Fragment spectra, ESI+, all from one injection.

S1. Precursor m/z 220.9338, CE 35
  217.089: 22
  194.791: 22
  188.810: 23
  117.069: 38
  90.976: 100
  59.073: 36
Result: No confident match or formula. Observed at 11.3 min.

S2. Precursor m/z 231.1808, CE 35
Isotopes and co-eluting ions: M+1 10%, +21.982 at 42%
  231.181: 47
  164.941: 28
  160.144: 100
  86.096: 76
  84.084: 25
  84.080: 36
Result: Composition C10H23N4O2+; not identified further. Confidence 0.95. Observed at 11.3 min.
Annotated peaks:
- 231.181 C10H23N4O2+ (precursor)
- 160.144 C7H18N3O+ (C3H5NO lost)
- 86.096 C5H12N+
- 84.080 C5H10N+

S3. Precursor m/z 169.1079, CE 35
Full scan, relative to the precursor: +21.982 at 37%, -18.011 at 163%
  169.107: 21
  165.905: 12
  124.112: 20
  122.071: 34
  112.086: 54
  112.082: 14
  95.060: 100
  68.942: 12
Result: Ion C7H13N4O+, likely [M+H]+ of C7H12N4O; structure open. Confidence 0.94. Observed at 11.4 min.
Annotated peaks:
- 169.107 C7H13N4O+ (precursor)
- 122.071 C6H8N3+ (CH5NO lost)
- 112.086 C5H10N3+ (C2H3NO lost)
- 95.060 C5H7N2+ (C2H6N2O lost)
Possible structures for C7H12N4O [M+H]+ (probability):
- 46% 2-amino-N-[2-(1H-imidazol-5-yl)ethyl]acetamide, NCC(=O)NCCc1cnc[nH]1
- 54% not listed

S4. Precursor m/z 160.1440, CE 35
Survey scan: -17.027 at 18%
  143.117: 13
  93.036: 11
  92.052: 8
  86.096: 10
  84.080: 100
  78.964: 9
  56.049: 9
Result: Composition C7H18N3O+; not identified further. Confidence 1.00. Observed at 11.4 min.
Annotated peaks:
- 143.117 C7H15N2O+ (NH3 lost)
- 86.096 C5H12N+ (C2H6N2O lost)
- 84.080 C5H10N+ (C2H8N2O lost)
- 56.049 C3H6N+

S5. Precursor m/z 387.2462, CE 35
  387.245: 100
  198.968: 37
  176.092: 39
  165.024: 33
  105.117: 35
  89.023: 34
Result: Unassigned. Observed at 11.4 min.

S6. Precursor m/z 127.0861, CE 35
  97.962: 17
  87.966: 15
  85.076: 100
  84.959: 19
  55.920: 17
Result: Ion C6H11N2O+, likely [M+H]+ of C6H10N2O; structure open. Confidence 0.91. Observed at 11.5 min.
Annotated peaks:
- 85.076 C4H9N2+ (C2H2O lost)

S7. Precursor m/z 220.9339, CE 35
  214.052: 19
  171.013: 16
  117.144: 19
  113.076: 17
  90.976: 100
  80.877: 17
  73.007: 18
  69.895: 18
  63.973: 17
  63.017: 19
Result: Not annotated. Observed at 11.5 min.

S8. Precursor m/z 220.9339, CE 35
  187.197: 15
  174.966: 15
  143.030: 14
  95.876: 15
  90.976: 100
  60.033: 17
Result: No confident match or formula. Observed at 11.7 min.

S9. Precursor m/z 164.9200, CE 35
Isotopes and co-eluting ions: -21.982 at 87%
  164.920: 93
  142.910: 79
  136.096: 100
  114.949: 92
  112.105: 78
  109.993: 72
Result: No annotation. Observed at 11.7 min.

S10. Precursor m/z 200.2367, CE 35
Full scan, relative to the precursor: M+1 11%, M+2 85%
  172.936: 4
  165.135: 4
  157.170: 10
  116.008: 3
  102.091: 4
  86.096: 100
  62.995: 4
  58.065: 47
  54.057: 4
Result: Composition C13H30N+; not identified further. Class: Organonitrogen compounds. Confidence 1.00. Observed at 11.8 min.
Annotated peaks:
- 86.096 C5H12N+
- 58.065 C3H8N+
Possible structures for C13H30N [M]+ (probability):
- 10% diethyl-methyl-octylazanium, CCCCCCCC[N+](C)(CC)CC
- 4% triethyl(heptyl)azanium, CCCCCCC[N+](CC)(CC)CC
- 86% not listed

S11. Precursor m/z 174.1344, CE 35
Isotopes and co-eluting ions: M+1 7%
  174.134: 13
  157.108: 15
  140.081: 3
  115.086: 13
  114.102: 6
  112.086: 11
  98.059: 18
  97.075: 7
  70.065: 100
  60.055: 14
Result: Level 3: related to the [M+H]+ ion of Arginine, N=C(N)NCCCC(N)C(=O)O, with +HN -O (-0.9840 Da). That gives C6H15N5O ([M+H]+). Probably O replaced by NH (such as acid to amide); the site is not known. The scaffold is a hypothesis. Observed at 11.9 min.
Annotated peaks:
- 174.134 C6H16N5O+ (precursor)
- 157.108 C6H13N4O+ (NH3 lost)
- 115.086 C5H11N2O+ (CH5N3 lost)
- 114.102 C5H12N3+ (CH4N2O lost)
- 112.086 C5H10N3+ (CH6N2O lost)
- 97.075 C5H9N2+ (CH7N3O lost)
- 70.065 C4H8N+

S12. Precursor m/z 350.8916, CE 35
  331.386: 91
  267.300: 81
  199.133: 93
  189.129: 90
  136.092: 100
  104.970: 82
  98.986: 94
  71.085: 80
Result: No confident match or formula. Observed at 12.0 min.

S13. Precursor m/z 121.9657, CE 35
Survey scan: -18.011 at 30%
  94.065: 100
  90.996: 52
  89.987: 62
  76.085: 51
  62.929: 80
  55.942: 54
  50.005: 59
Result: No annotation. Observed at 12.1 min.

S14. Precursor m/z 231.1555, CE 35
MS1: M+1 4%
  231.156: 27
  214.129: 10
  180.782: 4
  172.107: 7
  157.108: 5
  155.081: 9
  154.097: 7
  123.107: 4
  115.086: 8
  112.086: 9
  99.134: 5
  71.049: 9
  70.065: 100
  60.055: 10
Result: Ion C8H19N6O2+, likely [M+H]+ of C8H18N6O2; structure open. Class: Carboxylic acids and derivatives. Confidence 0.98. Observed at 12.1 min.
Annotated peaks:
- 231.156 C8H19N6O2+ (precursor)
- 214.129 C8H16N5O2+ (NH3 lost)
- 172.107 C7H14N3O2+ (CH5N3 lost)
- 157.108 C6H13N4O+ (C2H6N2O lost)
- 154.097 C7H12N3O+ (CH7N3O lost)
- 115.086 C5H11N2O+
- 112.086 C5H10N3+
- 71.049 C4H7O+
- 70.065 C4H8N+
Possible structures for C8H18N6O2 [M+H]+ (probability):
- 16% NC(=O)CNC(=O)C(N)CCCN=C(N)N
- 84% not listed

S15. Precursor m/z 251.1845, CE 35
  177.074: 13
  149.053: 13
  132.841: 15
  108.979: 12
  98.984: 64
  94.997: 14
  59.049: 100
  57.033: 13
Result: Ion C12H27O5+, likely [M+H]+ of C12H26O5; structure open. Class: Organooxygen compounds. Confidence 0.92. Observed at 12.4 min.
Annotated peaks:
- 94.997 CH3O5+
- 59.049 C3H7O+
- 57.033 C3H5O+
Possible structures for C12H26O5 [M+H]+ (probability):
- 46% Tetrapropylene glycol, CC(O)COC(C)COC(C)COC(C)CO
- 10% 3-[3-[3-(3-hydroxypropoxy)propoxy]propoxy]propan-1-ol, OCCCOCCCOCCCOCCCO
- 6% CC(O)COCC(C)OC(C)COCC(C)O
- 6% CC(O)COC(C)COCC(C)OCC(C)O
- 6% 1-[2-[2-(2-hydroxypropoxy)propoxy]propoxy]propan-2-ol, CC(O)COCC(C)OCC(C)OCC(C)O
- 26% not listed

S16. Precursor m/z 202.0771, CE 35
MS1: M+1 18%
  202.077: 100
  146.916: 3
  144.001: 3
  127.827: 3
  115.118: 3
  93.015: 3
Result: Not annotated. Observed at 13.1 min.

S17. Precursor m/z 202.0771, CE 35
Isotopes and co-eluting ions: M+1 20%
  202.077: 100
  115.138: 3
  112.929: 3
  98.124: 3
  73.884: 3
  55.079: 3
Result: Not annotated. Observed at 13.2 min.

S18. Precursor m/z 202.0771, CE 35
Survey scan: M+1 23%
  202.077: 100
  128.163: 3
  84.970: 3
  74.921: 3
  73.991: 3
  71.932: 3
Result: Not annotated. Observed at 13.3 min.

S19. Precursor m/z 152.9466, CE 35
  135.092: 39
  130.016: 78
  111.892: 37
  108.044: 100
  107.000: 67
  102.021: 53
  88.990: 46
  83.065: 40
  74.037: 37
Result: No annotation. Observed at 13.8 min.

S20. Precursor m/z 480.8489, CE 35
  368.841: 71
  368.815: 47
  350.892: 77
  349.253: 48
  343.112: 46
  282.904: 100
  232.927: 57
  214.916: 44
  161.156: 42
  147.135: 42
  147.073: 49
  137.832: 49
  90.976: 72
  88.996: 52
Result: Unknown. Observed at 13.8 min.

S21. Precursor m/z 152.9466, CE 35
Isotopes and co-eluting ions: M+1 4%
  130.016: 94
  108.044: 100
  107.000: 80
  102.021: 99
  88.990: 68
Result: No confident match or formula. Observed at 13.9 min.

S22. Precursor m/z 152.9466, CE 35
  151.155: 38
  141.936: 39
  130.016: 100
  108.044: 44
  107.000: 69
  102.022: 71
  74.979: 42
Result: No annotation. Observed at 14.5 min.

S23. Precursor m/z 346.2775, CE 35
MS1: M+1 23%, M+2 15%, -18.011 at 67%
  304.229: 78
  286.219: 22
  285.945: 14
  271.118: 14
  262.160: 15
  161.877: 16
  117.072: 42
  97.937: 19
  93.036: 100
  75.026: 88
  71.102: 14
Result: No annotation. Observed at 14.8 min.

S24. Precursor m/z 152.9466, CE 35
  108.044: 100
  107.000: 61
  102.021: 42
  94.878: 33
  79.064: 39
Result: No annotation. Observed at 14.9 min.

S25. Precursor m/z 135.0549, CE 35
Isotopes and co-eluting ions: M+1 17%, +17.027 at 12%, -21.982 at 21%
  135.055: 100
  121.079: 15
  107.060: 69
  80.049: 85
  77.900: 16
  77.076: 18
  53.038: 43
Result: Composition C7H7N2O+; not identified further. Confidence 1.00. Observed at 15.0 min.
Annotated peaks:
- 135.055 C7H7N2O+ (precursor)
- 107.060 C6H7N2+ (CO lost)
- 80.049 C5H6N+ (C2HNO lost)
- 53.038 C4H5+ (C3H2N2O lost)

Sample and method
Organism or sample type: Homo sapiens
Instrument: Obitrap ID-X Tribrid
Study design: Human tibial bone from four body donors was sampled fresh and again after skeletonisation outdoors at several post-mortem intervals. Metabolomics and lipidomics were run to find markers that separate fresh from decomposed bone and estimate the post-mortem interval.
Sample metadata: clinical group: deceased body donor; decomposition stage: Skeletonised; time: 834 days post-mortem; material: tibial bone; method: HILIC, positive ESI, metabolomics
Project: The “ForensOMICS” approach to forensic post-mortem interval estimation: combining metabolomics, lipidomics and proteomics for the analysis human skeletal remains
